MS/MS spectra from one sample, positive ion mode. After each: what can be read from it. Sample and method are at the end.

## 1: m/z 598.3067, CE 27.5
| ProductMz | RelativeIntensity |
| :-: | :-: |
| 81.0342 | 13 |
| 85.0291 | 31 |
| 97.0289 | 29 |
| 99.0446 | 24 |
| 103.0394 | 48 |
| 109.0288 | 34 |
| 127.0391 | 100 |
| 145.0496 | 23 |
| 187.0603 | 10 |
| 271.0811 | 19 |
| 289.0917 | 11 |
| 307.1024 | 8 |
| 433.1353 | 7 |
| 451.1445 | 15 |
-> C26H48NO14+; most likely C26H44O14 as [M+NH4]+. No structure assigned.
Peaks: 81.0342 C5H5O+ | 85.0291 C4H5O2+ | 97.0289 C5H5O2+ | 99.0446 C5H7O2+ | 103.0394 C4H7O3+ | 109.0288 C6H5O2+ | 127.0391 C6H7O3+ | 145.0496 C6H9O4+ | 187.0603 C8H11O5+ | 271.0811 C12H15O7+ | 289.0917 C12H17O8+ | 307.1024 C12H19O9+

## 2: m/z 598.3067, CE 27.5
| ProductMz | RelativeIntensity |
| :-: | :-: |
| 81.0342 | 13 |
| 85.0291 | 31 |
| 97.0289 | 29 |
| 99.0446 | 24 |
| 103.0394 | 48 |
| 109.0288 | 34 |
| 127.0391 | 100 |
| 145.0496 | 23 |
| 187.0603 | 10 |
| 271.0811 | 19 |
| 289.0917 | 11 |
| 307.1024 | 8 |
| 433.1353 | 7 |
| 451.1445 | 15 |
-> C26H48NO14+; most likely C26H44O14 as [M+NH4]+. No structure assigned.
Peaks: 81.0342 C5H5O+ | 85.0291 C4H5O2+ | 97.0289 C5H5O2+ | 99.0446 C5H7O2+ | 103.0394 C4H7O3+ | 109.0288 C6H5O2+ | 127.0391 C6H7O3+ | 145.0496 C6H9O4+ | 187.0603 C8H11O5+ | 271.0811 C12H15O7+ | 289.0917 C12H17O8+ | 307.1024 C12H19O9+

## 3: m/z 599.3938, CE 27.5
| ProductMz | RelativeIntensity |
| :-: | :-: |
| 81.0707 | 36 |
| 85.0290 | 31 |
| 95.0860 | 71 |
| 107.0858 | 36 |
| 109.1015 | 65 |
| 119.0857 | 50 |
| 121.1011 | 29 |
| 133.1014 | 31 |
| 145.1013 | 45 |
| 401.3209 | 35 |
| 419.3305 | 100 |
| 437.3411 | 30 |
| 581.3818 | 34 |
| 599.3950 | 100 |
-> Composition C36H55O7+; not identified further.
Peaks: 81.0707 C6H9+ | 85.0290 C4H5O2+ | 95.0860 C7H11+ | 107.0858 C8H11+ | 109.1015 C8H13+ | 119.0857 C9H11+ | 121.1011 C9H13+ | 133.1014 C10H13+ | 145.1013 C11H13+ | 401.3209 C30H41+ | 419.3305 C30H43O+ | 437.3411 C30H45O2+ | 599.3950 C36H55O7+ (precursor)

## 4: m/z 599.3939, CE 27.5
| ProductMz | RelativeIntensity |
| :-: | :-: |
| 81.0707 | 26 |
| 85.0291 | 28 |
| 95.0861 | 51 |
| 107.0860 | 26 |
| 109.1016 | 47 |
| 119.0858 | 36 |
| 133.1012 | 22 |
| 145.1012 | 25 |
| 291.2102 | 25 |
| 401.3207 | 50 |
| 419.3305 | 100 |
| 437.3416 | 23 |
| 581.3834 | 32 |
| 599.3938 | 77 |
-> Composition C36H55O7+; not identified further.
Peaks: 81.0707 C6H9+ | 85.0291 C4H5O2+ | 95.0861 C7H11+ | 107.0860 C8H11+ | 109.1016 C8H13+ | 119.0858 C9H11+ | 133.1012 C10H13+ | 145.1012 C11H13+ | 291.2102 C22H27+ | 401.3207 C30H41+ | 419.3305 C30H43O+ | 437.3416 C30H45O2+ | 581.3834 C36H53O6+ | 599.3938 C36H55O7+ (precursor)

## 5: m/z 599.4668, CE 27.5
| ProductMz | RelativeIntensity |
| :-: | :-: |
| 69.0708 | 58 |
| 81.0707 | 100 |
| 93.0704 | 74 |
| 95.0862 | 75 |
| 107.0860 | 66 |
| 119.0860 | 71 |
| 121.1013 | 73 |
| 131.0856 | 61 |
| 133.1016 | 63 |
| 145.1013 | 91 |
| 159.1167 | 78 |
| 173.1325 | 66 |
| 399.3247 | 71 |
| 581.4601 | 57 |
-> Composition C38H63O5+; not identified further.
Peaks: 69.0708 C5H9+ | 81.0707 C6H9+ | 93.0704 C7H9+ | 95.0862 C7H11+ | 107.0860 C8H11+ | 119.0860 C9H11+ | 121.1013 C9H13+ | 131.0856 C10H11+ | 133.1016 C10H13+ | 145.1013 C11H13+ | 159.1167 C12H15+ | 173.1325 C13H17+

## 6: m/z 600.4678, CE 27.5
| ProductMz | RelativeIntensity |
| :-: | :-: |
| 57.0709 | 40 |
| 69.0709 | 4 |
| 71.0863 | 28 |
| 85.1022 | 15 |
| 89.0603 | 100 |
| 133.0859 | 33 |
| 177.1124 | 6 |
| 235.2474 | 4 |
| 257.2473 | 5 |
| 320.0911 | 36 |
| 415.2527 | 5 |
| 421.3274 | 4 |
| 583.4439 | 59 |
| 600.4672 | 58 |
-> [M+NH4]+ of C30H62O10: Polidocanol, CCCCCCCCCCCCOCCOCCOCCOCCOCCOCCOCCOCCOCCO, or an isomer much like it. Class: Organooxygen compounds.
Peaks: 57.0709 C4H9+ | 69.0709 C5H9+ | 71.0863 C5H11+ | 85.1022 C6H13+ | 89.0603 C4H9O2+ | 133.0859 C6H13O3+ | 177.1124 C8H17O4+ | 257.2473 C16H33O2+ | 583.4439 C30H63O10+ | 600.4672 C30H66NO10+ (precursor)
Ranked candidates for C30H62O10 [M+NH4]+: Polidocanol, CCCCCCCCCCCCOCCOCCOCCOCCOCCOCCOCCOCCOCCO, p=45% | something else, p=55%

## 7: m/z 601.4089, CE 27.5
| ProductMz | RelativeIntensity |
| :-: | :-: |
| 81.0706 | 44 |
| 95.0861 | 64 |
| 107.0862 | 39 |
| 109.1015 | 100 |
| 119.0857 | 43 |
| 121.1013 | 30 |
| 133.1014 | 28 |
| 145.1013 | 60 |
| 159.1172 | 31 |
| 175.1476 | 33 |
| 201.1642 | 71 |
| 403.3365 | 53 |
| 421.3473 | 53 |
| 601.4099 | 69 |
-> Composition C36H57O7+; not identified further.
Peaks: 81.0706 C6H9+ | 95.0861 C7H11+ | 107.0862 C8H11+ | 109.1015 C8H13+ | 119.0857 C9H11+ | 121.1013 C9H13+ | 133.1014 C10H13+ | 145.1013 C11H13+ | 159.1172 C12H15+ | 175.1476 C13H19+ | 201.1642 C15H21+ | 403.3365 C30H43+ | 421.3473 C30H45O+ | 601.4099 C36H57O7+ (precursor)

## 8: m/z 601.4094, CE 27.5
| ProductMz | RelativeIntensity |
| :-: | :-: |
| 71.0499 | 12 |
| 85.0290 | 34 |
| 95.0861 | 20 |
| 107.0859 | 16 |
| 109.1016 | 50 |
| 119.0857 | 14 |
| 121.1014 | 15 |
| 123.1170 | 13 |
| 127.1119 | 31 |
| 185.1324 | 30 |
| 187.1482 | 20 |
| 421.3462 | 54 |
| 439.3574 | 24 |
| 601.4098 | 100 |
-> Composition C36H57O7+; not identified further.
Peaks: 71.0499 C4H7O+ | 85.0290 C4H5O2+ | 95.0861 C7H11+ | 107.0859 C8H11+ | 109.1016 C8H13+ | 119.0857 C9H11+ | 121.1014 C9H13+ | 123.1170 C9H15+ | 127.1119 C8H15O+ | 185.1324 C14H17+ | 187.1482 C14H19+ | 421.3462 C30H45O+ | 439.3574 C30H47O2+ | 601.4098 C36H57O7+ (precursor)

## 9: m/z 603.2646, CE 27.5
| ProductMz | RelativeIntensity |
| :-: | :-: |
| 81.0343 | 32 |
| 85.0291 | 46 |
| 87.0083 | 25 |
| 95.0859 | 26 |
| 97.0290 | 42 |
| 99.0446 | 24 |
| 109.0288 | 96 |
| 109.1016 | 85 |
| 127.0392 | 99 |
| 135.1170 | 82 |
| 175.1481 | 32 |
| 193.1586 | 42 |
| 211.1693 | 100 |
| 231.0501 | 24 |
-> Composition C28H43O14+; not identified further.
Peaks: 81.0343 C5H5O+ | 85.0291 C4H5O2+ | 87.0083 C3H3O3+ | 95.0859 C7H11+ | 97.0290 C5H5O2+ | 99.0446 C5H7O2+ | 109.0288 C6H5O2+ | 109.1016 C8H13+ | 127.0392 C6H7O3+ | 135.1170 C10H15+ | 175.1481 C13H19+ | 193.1586 C13H21O+ | 211.1693 C13H23O2+ | 231.0501 C9H11O7+

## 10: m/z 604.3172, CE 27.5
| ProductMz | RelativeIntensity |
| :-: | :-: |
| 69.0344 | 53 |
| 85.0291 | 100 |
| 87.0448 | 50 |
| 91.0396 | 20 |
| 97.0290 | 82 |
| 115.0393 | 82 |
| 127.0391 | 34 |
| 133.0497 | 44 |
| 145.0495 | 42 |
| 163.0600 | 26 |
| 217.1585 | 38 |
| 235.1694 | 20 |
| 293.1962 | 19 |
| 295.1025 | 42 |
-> C25H50NO15+; most likely C25H46O15 as [M+NH4]+. No structure assigned. Class: Fatty Acyls.
Peaks: 69.0344 C4H5O+ | 85.0291 C4H5O2+ | 87.0448 C4H7O2+ | 91.0396 C3H7O3+ | 97.0290 C5H5O2+ | 115.0393 C5H7O3+ | 127.0391 C6H7O3+ | 133.0497 C5H9O4+ | 145.0495 C6H9O4+ | 163.0600 C6H11O5+ | 217.1585 C15H21O+ | 235.1694 C15H23O2+ | 293.1962 C14H29O6+ | 295.1025 C11H19O9+

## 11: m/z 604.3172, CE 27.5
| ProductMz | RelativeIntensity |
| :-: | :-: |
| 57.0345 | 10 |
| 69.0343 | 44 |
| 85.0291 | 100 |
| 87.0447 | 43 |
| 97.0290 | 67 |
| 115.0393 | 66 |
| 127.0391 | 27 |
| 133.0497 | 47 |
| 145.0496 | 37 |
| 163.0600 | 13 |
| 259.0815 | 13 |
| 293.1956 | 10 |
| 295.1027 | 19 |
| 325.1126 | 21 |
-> C25H50NO15+; most likely C25H46O15 as [M+NH4]+. No structure assigned. Class: Fatty Acyls.
Peaks: 57.0345 C3H5O+ | 69.0343 C4H5O+ | 85.0291 C4H5O2+ | 87.0447 C4H7O2+ | 97.0290 C5H5O2+ | 115.0393 C5H7O3+ | 127.0391 C6H7O3+ | 133.0497 C5H9O4+ | 145.0496 C6H9O4+ | 163.0600 C6H11O5+ | 259.0815 C11H15O7+ | 293.1956 C14H29O6+ | 295.1027 C11H19O9+ | 325.1126 C12H21O10+

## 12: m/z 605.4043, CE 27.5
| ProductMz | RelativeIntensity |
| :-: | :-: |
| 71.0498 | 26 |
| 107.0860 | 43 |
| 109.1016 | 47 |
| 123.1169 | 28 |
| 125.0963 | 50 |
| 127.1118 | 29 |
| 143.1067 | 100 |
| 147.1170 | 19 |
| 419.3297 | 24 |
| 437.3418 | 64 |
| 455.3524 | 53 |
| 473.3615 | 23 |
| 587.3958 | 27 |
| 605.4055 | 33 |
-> Composition C35H57O8+; not identified further.
Peaks: 71.0498 C4H7O+ | 107.0860 C8H11+ | 109.1016 C8H13+ | 123.1169 C9H15+ | 125.0963 C8H13O+ | 127.1118 C8H15O+ | 143.1067 C8H15O2+ | 147.1170 C11H15+ | 437.3418 C30H45O2+ | 455.3524 C30H47O3+ | 587.3958 C35H55O7+ | 605.4055 C35H57O8+ (precursor)

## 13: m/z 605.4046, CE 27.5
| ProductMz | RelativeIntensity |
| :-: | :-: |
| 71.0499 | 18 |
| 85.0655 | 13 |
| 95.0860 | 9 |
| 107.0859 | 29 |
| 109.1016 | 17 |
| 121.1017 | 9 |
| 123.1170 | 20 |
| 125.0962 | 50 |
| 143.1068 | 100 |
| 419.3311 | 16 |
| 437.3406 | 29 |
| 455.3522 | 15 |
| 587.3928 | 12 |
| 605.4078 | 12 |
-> Composition C35H57O8+; not identified further.
Peaks: 71.0499 C4H7O+ | 85.0655 C5H9O+ | 95.0860 C7H11+ | 107.0859 C8H11+ | 109.1016 C8H13+ | 121.1017 C9H13+ | 123.1170 C9H15+ | 125.0962 C8H13O+ | 143.1068 C8H15O2+ | 437.3406 C30H45O2+ | 455.3522 C30H47O3+ | 605.4078 C35H57O8+ (precursor)

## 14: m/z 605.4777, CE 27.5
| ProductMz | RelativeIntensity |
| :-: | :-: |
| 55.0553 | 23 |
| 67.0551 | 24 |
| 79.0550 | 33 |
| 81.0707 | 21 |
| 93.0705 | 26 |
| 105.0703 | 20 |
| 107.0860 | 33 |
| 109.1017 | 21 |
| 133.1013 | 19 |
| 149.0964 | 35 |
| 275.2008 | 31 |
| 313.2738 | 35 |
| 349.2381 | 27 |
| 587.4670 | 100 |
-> Composition C37H65O6+; not identified further.
Peaks: 55.0553 C4H7+ | 67.0551 C5H7+ | 79.0550 C6H7+ | 81.0707 C6H9+ | 93.0705 C7H9+ | 105.0703 C8H9+ | 107.0860 C8H11+ | 109.1017 C8H13+ | 133.1013 C10H13+ | 149.0964 C10H13O+ | 275.2008 C18H27O2+ | 313.2738 C19H37O3+ | 349.2381 C21H33O4+ | 587.4670 C37H63O5+

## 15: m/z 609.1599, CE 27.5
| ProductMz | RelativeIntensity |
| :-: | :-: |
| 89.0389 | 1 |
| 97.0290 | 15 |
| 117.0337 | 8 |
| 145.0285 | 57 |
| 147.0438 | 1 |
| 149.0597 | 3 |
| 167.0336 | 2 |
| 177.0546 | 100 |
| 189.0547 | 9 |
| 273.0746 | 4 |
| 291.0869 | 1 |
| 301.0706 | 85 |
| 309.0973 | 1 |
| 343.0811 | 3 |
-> Composition C31H29O13+; not identified further. Class: Flavonoids.
Peaks: 97.0290 C5H5O2+ | 117.0337 C8H5O+ | 145.0285 C9H5O2+ | 177.0546 C10H9O3+ | 189.0547 C11H9O3+ | 301.0706 C16H13O6+

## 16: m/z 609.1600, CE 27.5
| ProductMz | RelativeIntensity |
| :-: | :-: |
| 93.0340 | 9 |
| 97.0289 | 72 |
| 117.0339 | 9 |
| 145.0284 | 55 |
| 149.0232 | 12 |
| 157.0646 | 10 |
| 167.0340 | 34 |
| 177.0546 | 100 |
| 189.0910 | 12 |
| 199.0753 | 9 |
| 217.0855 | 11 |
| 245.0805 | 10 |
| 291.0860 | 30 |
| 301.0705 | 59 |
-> C31H29O13+; most likely C31H28O13 as [M+H]+. No structure assigned. Class: Flavonoids.
Peaks: 93.0340 C6H5O+ | 97.0289 C5H5O2+ | 117.0339 C8H5O+ | 145.0284 C9H5O2+ | 149.0232 C8H5O3+ | 157.0646 C11H9O+ | 167.0340 C8H7O4+ | 177.0546 C10H9O3+ | 189.0910 C12H13O2+ | 199.0753 C13H11O2+ | 217.0855 C13H13O3+ | 245.0805 C14H13O4+ | 291.0860 C15H15O6+ | 301.0705 C16H13O6+

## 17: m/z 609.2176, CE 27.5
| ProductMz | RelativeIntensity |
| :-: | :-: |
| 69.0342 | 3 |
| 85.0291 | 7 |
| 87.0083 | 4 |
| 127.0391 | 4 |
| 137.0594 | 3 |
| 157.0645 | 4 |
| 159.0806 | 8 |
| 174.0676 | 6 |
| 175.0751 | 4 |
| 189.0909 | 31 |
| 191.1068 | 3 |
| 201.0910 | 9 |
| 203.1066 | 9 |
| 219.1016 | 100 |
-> Composition C29H37O14+; not identified further. Class: Lignan glycosides.
Peaks: 85.0291 C4H5O2+ | 157.0645 C11H9O+ | 159.0806 C11H11O+ | 175.0751 C11H11O2+ | 189.0909 C12H13O2+ | 201.0910 C13H13O2+ | 203.1066 C13H15O2+ | 219.1016 C13H15O3+

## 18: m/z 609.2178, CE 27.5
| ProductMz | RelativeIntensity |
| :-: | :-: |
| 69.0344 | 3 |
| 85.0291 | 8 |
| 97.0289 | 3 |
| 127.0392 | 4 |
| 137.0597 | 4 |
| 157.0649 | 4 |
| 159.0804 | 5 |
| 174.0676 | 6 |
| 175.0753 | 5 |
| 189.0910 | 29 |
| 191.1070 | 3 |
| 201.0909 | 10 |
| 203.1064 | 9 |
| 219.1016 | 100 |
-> Composition C29H37O14+; not identified further. Class: Lignan glycosides.
Peaks: 85.0291 C4H5O2+ | 127.0392 C6H7O3+ | 137.0597 C8H9O2+ | 157.0649 C11H9O+ | 159.0804 C11H11O+ | 175.0753 C11H11O2+ | 189.0910 C12H13O2+ | 201.0909 C13H13O2+ | 203.1064 C13H15O2+ | 219.1016 C13H15O3+

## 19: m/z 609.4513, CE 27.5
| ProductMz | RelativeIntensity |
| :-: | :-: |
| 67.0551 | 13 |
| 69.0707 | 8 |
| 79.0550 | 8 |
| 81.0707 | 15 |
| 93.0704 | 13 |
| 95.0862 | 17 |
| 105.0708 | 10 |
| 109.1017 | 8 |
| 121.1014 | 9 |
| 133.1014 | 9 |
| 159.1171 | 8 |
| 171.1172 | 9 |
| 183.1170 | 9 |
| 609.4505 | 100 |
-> Composition C39H61O5+; not identified further.
Peaks: 67.0551 C5H7+ | 69.0707 C5H9+ | 79.0550 C6H7+ | 81.0707 C6H9+ | 93.0704 C7H9+ | 95.0862 C7H11+ | 105.0708 C8H9+ | 109.1017 C8H13+ | 121.1014 C9H13+ | 133.1014 C10H13+ | 159.1171 C12H15+ | 171.1172 C13H15+ | 183.1170 C14H15+ | 609.4505 C39H61O5+ (precursor)

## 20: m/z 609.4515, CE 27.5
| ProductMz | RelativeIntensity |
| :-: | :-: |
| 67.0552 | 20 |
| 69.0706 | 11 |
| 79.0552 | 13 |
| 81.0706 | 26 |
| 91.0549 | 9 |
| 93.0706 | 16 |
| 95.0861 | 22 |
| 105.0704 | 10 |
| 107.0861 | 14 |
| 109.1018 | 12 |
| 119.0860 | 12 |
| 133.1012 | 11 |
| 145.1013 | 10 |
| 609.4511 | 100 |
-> Composition C39H61O5+; not identified further.
Peaks: 67.0552 C5H7+ | 69.0706 C5H9+ | 79.0552 C6H7+ | 81.0706 C6H9+ | 91.0549 C7H7+ | 93.0706 C7H9+ | 95.0861 C7H11+ | 105.0704 C8H9+ | 107.0861 C8H11+ | 109.1018 C8H13+ | 119.0860 C9H11+ | 133.1012 C10H13+ | 145.1013 C11H13+ | 609.4511 C39H61O5+ (precursor)

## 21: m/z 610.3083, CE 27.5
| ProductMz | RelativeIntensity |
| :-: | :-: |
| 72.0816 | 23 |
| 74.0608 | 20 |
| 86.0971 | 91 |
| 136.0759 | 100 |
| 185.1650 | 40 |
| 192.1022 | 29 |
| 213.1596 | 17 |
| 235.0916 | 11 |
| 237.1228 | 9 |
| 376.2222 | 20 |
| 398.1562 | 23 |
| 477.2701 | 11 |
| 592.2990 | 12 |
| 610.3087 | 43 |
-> C28H44N5O10+; most likely C28H43N5O10 as [M+H]+. No structure assigned. Class: Carboxylic acids and derivatives.
Peaks: 72.0816 C4H10N+ | 74.0608 C3H8NO+ | 86.0971 C5H12N+ | 136.0759 C8H10NO+ | 185.1650 C10H21N2O+ | 192.1022 C11H14NO2+ | 213.1596 C11H21N2O2+ | 398.1562 C17H24N3O8+ | 592.2990 C28H42N5O9+ | 610.3087 C28H44N5O10+ (precursor)
Ranked candidates for C28H43N5O10 [M+H]+: CCC(C)C(N)C(=O)NC(C(=O)NC(Cc1ccc(O)cc1)C(=O)NC(C(=O)NC(CC(=O)O)C(=O)O)C(C)O)C(C)C (in silico), p=13% | something else, p=87%

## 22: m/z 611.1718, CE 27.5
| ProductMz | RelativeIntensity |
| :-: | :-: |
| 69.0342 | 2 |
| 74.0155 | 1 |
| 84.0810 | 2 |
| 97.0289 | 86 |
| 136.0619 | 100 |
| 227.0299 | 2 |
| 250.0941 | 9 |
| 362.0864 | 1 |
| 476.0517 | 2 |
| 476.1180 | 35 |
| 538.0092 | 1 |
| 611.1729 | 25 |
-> C21H28N10O10P+; most likely C21H27N10O10P as [M+H]+. No structure assigned. Class: Purine nucleotides.
Peaks: 97.0289 C5H5O2+ | 136.0619 C5H6N5+ | 250.0941 C10H12N5O3+ | 611.1729 C21H28N10O10P+ (precursor)

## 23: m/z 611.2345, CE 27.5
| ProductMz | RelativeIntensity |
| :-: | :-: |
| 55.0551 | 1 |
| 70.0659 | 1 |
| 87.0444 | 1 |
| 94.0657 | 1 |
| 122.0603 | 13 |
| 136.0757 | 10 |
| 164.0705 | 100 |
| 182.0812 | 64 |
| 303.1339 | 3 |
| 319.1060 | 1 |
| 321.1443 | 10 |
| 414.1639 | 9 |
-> C33H34F3N2O6+ fits the precursor and fragments; [M+H]+ of C33H33F3N2O6. Structure not assigned.
Peaks: 122.0603 C7H8NO+ | 136.0757 C8H10NO+ | 164.0705 C9H10NO2+ | 182.0812 C9H12NO3+ | 321.1443 C16H21N2O5+

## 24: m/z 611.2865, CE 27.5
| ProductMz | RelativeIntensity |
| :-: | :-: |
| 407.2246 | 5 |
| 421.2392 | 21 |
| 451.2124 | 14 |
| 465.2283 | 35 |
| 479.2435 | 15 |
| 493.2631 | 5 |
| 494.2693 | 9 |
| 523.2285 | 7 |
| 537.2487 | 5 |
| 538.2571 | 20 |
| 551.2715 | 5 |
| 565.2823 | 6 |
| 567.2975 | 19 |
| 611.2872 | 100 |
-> C35H39N4O6+; most likely C35H38N4O6 as [M+H]+. No structure assigned. Class: Tetrapyrroles and derivatives.
Peaks: 407.2246 C27H27N4+ | 493.2631 C33H35NO3+• | 494.2693 C33H36NO3+ | 537.2487 C32H33N4O4+ | 538.2571 C32H34N4O4+• | 565.2823 C34H37N4O4+ | 567.2975 C34H39N4O4+ | 611.2872 C35H39N4O6+ (precursor)
Ranked candidates for C35H38N4O6 [M+H]+: CCC1=C(C)C2=NC1=CC1=NC(=C(CC(=O)OC)C3=NC(=CC4=NC(=C2)C(CC)=C4C)C(C)C3CCC(=O)O)C(C(=O)O)=C1C (in silico), p=6% | CCC1c2cc3[nH]c4c(c3C)C(=O)C(C(=O)O)c4c3nc(cc4[nH]c(cc(n2)C1C)c(C(C)=O)c4C)C(C)C3CCC(=O)OC, p=6% | something else, p=88%

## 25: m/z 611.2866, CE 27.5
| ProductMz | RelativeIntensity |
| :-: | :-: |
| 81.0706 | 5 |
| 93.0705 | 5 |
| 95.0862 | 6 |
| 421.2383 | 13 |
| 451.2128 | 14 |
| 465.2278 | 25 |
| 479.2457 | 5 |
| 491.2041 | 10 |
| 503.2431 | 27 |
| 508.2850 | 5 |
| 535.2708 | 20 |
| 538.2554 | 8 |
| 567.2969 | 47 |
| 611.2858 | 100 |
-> C35H39N4O6+; most likely C35H38N4O6 as [M+H]+. No structure assigned. Class: Tetrapyrroles and derivatives.
Peaks: 81.0706 C6H9+ | 93.0705 C7H9+ | 95.0862 C7H11+ | 479.2457 C30H31N4O2+ | 491.2041 C27H29N3O6+• | 503.2431 C31H35O6+ | 508.2850 C34H38NO3+ | 535.2708 C33H35N4O3+ | 567.2969 C34H39N4O4+ | 611.2858 C35H39N4O6+ (precursor)
Ranked candidates for C35H38N4O6 [M+H]+: CCC1c2cc3[nH]c4c(c3C)C(=O)C(C(=O)O)c4c3nc(cc4[nH]c(cc(n2)C1C)c(C(C)=O)c4C)C(C)C3CCC(=O)OC, p=19% | CCC1c2cc3[nH]c4c(c3C)C(=O)C(C(=O)OC)c4c3nc(cc4[nH]c(cc(n2)C1C)c(C(C)=O)c4C)C(C)C3CCC(=O)O, p=4% | something else, p=77%

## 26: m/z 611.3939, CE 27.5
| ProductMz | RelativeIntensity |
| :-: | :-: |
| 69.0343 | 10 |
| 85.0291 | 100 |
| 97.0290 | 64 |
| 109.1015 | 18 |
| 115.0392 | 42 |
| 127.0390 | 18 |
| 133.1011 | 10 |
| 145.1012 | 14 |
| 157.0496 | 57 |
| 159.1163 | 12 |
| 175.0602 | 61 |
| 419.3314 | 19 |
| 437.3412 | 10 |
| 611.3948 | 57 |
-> Tentative composition C37H55O7+.
Peaks: 69.0343 C4H5O+ | 85.0291 C4H5O2+ | 97.0290 C5H5O2+ | 109.1015 C8H13+ | 115.0392 C5H7O3+ | 127.0390 C6H7O3+ | 133.1011 C10H13+ | 145.1012 C11H13+ | 157.0496 C7H9O4+ | 159.1163 C12H15+ | 175.0602 C7H11O5+ | 419.3314 C30H43O+ | 437.3412 C30H45O2+ | 611.3948 C37H55O7+ (precursor)

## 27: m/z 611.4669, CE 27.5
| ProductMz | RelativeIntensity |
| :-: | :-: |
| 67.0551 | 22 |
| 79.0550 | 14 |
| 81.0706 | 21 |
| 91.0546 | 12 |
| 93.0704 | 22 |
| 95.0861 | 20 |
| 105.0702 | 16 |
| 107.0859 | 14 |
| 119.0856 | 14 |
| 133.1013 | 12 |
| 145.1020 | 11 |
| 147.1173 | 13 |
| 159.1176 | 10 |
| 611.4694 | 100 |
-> Composition C39H63O5+; not identified further.
Peaks: 67.0551 C5H7+ | 79.0550 C6H7+ | 81.0706 C6H9+ | 91.0546 C7H7+ | 93.0704 C7H9+ | 95.0861 C7H11+ | 105.0702 C8H9+ | 107.0859 C8H11+ | 119.0856 C9H11+ | 133.1013 C10H13+ | 145.1020 C11H13+ | 147.1173 C11H15+ | 159.1176 C12H15+ | 611.4694 C39H63O5+ (precursor)

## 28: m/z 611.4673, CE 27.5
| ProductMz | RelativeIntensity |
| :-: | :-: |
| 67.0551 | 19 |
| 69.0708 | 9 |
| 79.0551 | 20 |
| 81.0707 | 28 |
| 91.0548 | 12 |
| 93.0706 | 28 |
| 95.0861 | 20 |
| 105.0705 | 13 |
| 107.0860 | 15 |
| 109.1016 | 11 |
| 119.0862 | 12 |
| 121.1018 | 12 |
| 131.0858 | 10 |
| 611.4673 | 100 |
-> Composition C39H63O5+; not identified further.
Peaks: 67.0551 C5H7+ | 69.0708 C5H9+ | 79.0551 C6H7+ | 81.0707 C6H9+ | 91.0548 C7H7+ | 93.0706 C7H9+ | 95.0861 C7H11+ | 105.0705 C8H9+ | 107.0860 C8H11+ | 109.1016 C8H13+ | 119.0862 C9H11+ | 121.1018 C9H13+ | 131.0858 C10H11+ | 611.4673 C39H63O5+ (precursor)

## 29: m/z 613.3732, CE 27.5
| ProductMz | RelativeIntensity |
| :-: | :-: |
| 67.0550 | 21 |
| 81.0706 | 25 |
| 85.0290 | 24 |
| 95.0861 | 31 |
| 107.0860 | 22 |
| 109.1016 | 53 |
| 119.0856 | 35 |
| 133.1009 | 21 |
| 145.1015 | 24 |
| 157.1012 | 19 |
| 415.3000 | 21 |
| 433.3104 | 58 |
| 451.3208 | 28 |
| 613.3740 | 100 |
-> Tentative composition C36H53O8+.
Peaks: 67.0550 C5H7+ | 81.0706 C6H9+ | 85.0290 C4H5O2+ | 95.0861 C7H11+ | 107.0860 C8H11+ | 109.1016 C8H13+ | 119.0856 C9H11+ | 133.1009 C10H13+ | 145.1015 C11H13+ | 157.1012 C12H13+ | 415.3000 C30H39O+ | 433.3104 C30H41O2+ | 451.3208 C30H43O3+ | 613.3740 C36H53O8+ (precursor)

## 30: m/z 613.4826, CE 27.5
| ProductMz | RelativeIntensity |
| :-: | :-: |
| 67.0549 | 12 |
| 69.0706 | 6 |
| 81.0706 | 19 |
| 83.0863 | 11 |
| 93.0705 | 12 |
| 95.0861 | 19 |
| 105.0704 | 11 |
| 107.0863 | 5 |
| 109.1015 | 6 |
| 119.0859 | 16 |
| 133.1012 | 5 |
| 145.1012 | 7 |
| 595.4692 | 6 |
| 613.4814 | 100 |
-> C39H65O5+; most likely C39H64O5 as [M+H]+. No structure assigned. Class: Glycerolipids.
Peaks: 67.0549 C5H7+ | 69.0706 C5H9+ | 81.0706 C6H9+ | 83.0863 C6H11+ | 93.0705 C7H9+ | 95.0861 C7H11+ | 105.0704 C8H9+ | 107.0863 C8H11+ | 109.1015 C8H13+ | 119.0859 C9H11+ | 133.1012 C10H13+ | 145.1012 C11H13+ | 613.4814 C39H65O5+ (precursor)

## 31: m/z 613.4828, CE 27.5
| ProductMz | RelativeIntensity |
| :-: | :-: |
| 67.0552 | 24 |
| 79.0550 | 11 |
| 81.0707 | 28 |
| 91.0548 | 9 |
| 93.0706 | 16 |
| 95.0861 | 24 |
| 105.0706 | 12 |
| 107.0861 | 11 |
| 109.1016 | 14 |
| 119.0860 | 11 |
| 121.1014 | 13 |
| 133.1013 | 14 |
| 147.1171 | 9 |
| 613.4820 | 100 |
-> C39H65O5+; most likely C39H64O5 as [M+H]+. No structure assigned. Class: Glycerolipids.
Peaks: 67.0552 C5H7+ | 79.0550 C6H7+ | 81.0707 C6H9+ | 91.0548 C7H7+ | 93.0706 C7H9+ | 95.0861 C7H11+ | 105.0706 C8H9+ | 107.0861 C8H11+ | 109.1016 C8H13+ | 119.0860 C9H11+ | 121.1014 C9H13+ | 133.1013 C10H13+ | 147.1171 C11H15+ | 613.4820 C39H65O5+ (precursor)

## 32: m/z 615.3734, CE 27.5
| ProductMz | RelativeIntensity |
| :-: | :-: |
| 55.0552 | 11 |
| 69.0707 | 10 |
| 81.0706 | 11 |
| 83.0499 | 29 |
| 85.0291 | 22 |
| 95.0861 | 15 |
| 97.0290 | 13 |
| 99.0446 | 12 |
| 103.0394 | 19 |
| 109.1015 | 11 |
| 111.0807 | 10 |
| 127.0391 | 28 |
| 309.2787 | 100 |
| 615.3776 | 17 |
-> Composition C32H55O11+; not identified further.
Peaks: 55.0552 C4H7+ | 69.0707 C5H9+ | 81.0706 C6H9+ | 83.0499 C5H7O+ | 85.0291 C4H5O2+ | 95.0861 C7H11+ | 97.0290 C5H5O2+ | 99.0446 C5H7O2+ | 103.0394 C4H7O3+ | 109.1015 C8H13+ | 111.0807 C7H11O+ | 127.0391 C6H7O3+ | 309.2787 C20H37O2+ | 615.3776 C32H55O11+ (precursor)

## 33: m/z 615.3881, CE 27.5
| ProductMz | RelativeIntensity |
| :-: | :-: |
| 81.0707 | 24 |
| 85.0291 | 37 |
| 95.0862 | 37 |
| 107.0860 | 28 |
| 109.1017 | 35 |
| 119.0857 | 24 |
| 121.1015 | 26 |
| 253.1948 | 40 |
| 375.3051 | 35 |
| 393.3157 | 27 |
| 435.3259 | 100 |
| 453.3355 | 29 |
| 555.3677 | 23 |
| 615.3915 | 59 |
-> Composition C36H55O8+; not identified further.
Peaks: 81.0707 C6H9+ | 85.0291 C4H5O2+ | 95.0862 C7H11+ | 107.0860 C8H11+ | 109.1017 C8H13+ | 119.0857 C9H11+ | 121.1015 C9H13+ | 253.1948 C19H25+ | 375.3051 C28H39+ | 393.3157 C28H41O+ | 435.3259 C30H43O2+ | 453.3355 C30H45O3+ | 555.3677 C34H51O6+ | 615.3915 C36H55O8+ (precursor)

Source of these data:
Study organism: Astragalus membranaceus
Instrument: Q Exactive
Study: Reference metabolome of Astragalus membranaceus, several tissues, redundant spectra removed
